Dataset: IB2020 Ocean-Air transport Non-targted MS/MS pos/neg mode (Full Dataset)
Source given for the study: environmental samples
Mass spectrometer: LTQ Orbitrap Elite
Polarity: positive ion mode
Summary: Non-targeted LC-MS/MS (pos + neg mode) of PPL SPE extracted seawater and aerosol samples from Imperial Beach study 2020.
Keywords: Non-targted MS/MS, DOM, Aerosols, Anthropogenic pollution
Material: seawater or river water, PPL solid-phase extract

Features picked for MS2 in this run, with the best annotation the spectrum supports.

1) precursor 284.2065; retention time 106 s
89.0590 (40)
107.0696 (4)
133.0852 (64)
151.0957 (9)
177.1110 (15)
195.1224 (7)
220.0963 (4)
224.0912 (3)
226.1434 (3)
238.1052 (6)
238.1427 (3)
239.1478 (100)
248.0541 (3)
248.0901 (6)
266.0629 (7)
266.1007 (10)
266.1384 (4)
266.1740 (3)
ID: C12H30NO6+; most likely C12H26O6 as [M+NH4]+. No structure assigned. (p = 0.91).
Chance of each structure for C12H26O6 [M+NH4]+: 3,6,9,12,15-Pentaoxaheptadecan-1-ol, CCOCCOCCOCCOCCOCCO, p=41%; none of these, p=59%

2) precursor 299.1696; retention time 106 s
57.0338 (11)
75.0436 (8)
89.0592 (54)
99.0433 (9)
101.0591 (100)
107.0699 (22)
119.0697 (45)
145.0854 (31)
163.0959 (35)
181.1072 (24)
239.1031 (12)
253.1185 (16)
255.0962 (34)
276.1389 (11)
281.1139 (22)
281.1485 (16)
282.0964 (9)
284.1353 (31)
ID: C12H27O8+; most likely C12H26O8 as [M+H]+. No structure assigned. (p = 0.95)

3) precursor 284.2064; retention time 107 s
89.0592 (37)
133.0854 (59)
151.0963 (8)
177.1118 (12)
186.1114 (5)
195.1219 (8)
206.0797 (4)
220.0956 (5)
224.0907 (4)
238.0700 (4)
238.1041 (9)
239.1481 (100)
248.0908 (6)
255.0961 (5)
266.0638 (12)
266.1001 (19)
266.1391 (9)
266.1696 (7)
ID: C12H30NO6+; most likely C12H26O6 as [M+NH4]+. No structure assigned. (p = 0.90).
Chance of each structure for C12H26O6 [M+NH4]+: 3,6,9,12,15-Pentaoxaheptadecan-1-ol, CCOCCOCCOCCOCCOCCO, p=41%; none of these, p=59%

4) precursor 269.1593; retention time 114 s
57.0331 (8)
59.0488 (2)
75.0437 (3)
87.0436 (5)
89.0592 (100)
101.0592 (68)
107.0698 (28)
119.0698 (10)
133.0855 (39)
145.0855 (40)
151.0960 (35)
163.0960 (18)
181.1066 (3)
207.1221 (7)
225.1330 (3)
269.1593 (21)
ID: C11H25O7+; most likely C11H24O7 as [M+H]+. No structure assigned. (p = 0.99).
Chance of each structure for C11H24O7 [M+H]+: 1,3-bis[2-(2-hydroxyethoxy)ethoxy]propan-2-ol, OCCOCCOCC(O)COCCOCCO, p=15%; OCCOCCOCCOCC(O)COCCO (in silico), p=8%; OCCOCCOCCOCCOCC(O)CO, p=8%; 2-[2-[1,3-bis(2-hydroxyethoxy)propan-2-yloxy]ethoxy]ethanol, OCCOCCOC(COCCO)COCCO, p=4%; none of these, p=65%

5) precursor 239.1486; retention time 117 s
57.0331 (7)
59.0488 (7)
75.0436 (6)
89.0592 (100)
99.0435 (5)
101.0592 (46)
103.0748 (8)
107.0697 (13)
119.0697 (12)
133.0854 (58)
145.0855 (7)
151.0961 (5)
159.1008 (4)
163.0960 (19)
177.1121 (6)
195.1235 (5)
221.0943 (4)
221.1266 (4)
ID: Ion formula C10H23O6+; adduct and structure open. Possibly formed in the source. (p = 1.00)
